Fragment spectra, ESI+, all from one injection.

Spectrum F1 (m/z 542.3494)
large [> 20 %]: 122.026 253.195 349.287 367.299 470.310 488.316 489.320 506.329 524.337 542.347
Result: C29H52NO6S+; most likely C29H51NO6S as [M+H]+. No structure assigned. Retention 301 s.
Peak assignments: 542.347 C29H52NO6S+ precursor; 524.337 C29H50NO5S+ loss of H2O; 506.329 C29H48NO4S+ loss of 2 H2O; 488.316 C29H46NO3S+ loss of 3 H2O; 367.299 C26H39O+ loss of C3H13NO5S; 349.287 C26H37+ loss of C3H15NO6S; 253.195 C19H25+; 122.026 C3H8NO2S+

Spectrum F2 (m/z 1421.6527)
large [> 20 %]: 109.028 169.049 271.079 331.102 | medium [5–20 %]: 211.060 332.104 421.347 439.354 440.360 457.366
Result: Not annotated. Retention 318 s.

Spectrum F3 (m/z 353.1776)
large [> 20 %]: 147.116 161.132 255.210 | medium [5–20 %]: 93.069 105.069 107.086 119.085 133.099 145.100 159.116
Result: The ion is C19H29O4S+. Retention 246 s.
Possible structures (probability): epiandrosterone sulfate, CC12CCC3C(CCC4CC(OS(=O)(=O)O)CCC43C)C1CCC2=O as [M+H-H2O]+, p=0.30; CC12C=CCC1C1CC=C3CC(OS(=O)(=O)O)CCC3(C)C1CC2 as [M+H]+, p=0.16; not listed, p=0.54
Peak assignments: 255.210 C19H27+ loss of H2O4S; 161.132 C12H17+ loss of C7H12O4S; 159.116 C12H15+ loss of C7H14O4S; 147.116 C11H15+; 119.085 C9H11+; 107.086 C8H11+; 105.069 C8H9+; 93.069 C7H9+

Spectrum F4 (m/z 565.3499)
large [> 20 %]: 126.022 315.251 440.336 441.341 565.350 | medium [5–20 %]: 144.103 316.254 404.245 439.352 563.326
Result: C27H53N2O8S+; most likely C27H52N2O8S as [M+H]+. No structure assigned. Retention 324 s.
Possible structures for C27H52N2O8S [M+H]+ (probability): C[N+](C)(C)CC(CC(=O)[O-])OC(=O)CCCCCCCCCCCCCCCCC(=O)NCCS(=O)(=O)O (in silico), p=0.22; not listed, p=0.78
Peak assignments: 565.350 C27H53N2O8S+ precursor; 440.336 C25H46NO5+ loss of C2H7NO3S; 439.352 C25H47N2O4+ loss of C2H6O4S; 404.245 C20H38NO5S+ loss of C7H15NO3; 315.251 C18H35O4+; 126.022 C2H8NO3S+

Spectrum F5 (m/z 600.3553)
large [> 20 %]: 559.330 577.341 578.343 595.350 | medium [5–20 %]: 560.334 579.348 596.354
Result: No confident match or formula. Retention 404 s.

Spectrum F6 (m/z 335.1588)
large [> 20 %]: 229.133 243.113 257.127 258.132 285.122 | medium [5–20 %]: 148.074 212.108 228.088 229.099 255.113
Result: C17H23N2O5+; most likely C17H22N2O5 as [M+H]+. No structure assigned. Retention 261 s.
Peak assignments: 285.122 C16H17N2O3+ loss of CH6O2; 257.127 C15H17N2O2+ loss of C2H6O3; 255.113 C15H15N2O2+ loss of C2H8O3; 229.133 C14H17N2O+ loss of C3H6O4; 228.088 C13H12N2O2+•

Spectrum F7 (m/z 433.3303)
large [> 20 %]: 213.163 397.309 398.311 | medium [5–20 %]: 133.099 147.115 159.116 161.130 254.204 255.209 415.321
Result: [M+H-H2O]+ of trihydroxycholestanoic acid (C27H46O5); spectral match. CC(CCCC(C)C1CCC2C3C(O)CC4CC(O)CCC4(C)C3CC(O)C12C)C(=O)O. Retention 363 s.
Peak assignments: 415.321 C27H43O3+ loss of H2O; 397.309 C27H41O2+ loss of 2 H2O; 255.209 C19H27+ loss of C8H18O4; 213.163 C16H21+; 159.116 C12H15+

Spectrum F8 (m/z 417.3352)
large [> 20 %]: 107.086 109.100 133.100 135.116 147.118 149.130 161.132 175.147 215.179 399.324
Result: The ion is C27H45O3+. Retention 432 s.
Peak assignments: 399.324 C27H43O2+ loss of H2O; 215.179 C16H23+; 175.147 C13H19+; 161.132 C12H17+; 135.116 C10H15+; 133.100 C10H13+; 109.100 C8H13+; 107.086 C8H11+

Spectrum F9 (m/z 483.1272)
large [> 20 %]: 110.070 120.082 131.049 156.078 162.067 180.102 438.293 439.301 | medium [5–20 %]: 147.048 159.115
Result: No annotation. Retention 251 s.

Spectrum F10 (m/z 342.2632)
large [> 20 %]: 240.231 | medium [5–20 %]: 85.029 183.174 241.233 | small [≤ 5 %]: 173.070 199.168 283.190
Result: The ion is C19H36NO4+. Retention 333 s.
Peak assignments: 283.190 C16H27O4+ loss of C3H9N; 240.231 C15H30NO+ loss of C4H6O3; 199.168 C12H23O2+ loss of C7H13NO2; 183.174 C12H23O+ loss of C7H13NO3; 85.029 C4H5O2+

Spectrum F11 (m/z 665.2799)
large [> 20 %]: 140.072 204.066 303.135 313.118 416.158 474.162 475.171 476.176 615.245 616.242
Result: C34H41N4O10+; most likely C34H40N4O10 as [M+H]+. No structure assigned. Retention 251 s.
Peak assignments: 615.245 C33H35N4O8+ loss of CH6O2; 475.171 C23H27N2O9+ loss of C11H14N2O; 474.162 C23H26N2O9+•; 416.158 C24H22N3O4+; 313.118 C17H17N2O4+; 303.135 C19H17N3O+•

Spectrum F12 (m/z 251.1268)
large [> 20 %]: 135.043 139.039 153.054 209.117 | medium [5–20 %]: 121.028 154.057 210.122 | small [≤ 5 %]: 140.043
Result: C14H19O4+; most likely C14H18O4 as [M+H]+. No structure assigned. Retention 350 s.
Peak assignments: 209.117 C12H17O3+ loss of C2H2O; 153.054 C8H9O3+ loss of C6H10O; 139.039 C7H7O3+ loss of C7H12O; 135.043 C8H7O2+ loss of C6H12O2; 121.028 C7H5O2+ loss of C7H14O2

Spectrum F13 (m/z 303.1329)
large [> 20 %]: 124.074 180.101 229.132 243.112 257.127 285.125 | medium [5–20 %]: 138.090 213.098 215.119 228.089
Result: C16H19N2O4+; most likely C16H18N2O4 as [M+H]+. No structure assigned. Retention 259 s.
Peak assignments: 257.127 C15H17N2O2+ loss of CH2O2; 243.112 C14H15N2O2+ loss of C2H4O2; 229.132 C14H17N2O+ loss of C2H2O3; 228.089 C13H12N2O2+•; 213.098 C10H15NO4+•; 180.101 C10H14NO2+ loss of C6H5NO2; 138.090 C8H12NO+ loss of C8H7NO3; 124.074 C7H10NO+ loss of C9H9NO3

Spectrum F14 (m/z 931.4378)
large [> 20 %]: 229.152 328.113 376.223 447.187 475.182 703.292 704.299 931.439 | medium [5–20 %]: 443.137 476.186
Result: No annotation. Retention 259 s.

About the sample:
Organism or sample type: Acinonyx jubatus
Acquired on: maXis
Study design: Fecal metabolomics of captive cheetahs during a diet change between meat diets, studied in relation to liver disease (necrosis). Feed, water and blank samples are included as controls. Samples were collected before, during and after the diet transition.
Time: Day 21
Material: feces
Health: unhealthy
Method: C18 positive ESI maXis
Title: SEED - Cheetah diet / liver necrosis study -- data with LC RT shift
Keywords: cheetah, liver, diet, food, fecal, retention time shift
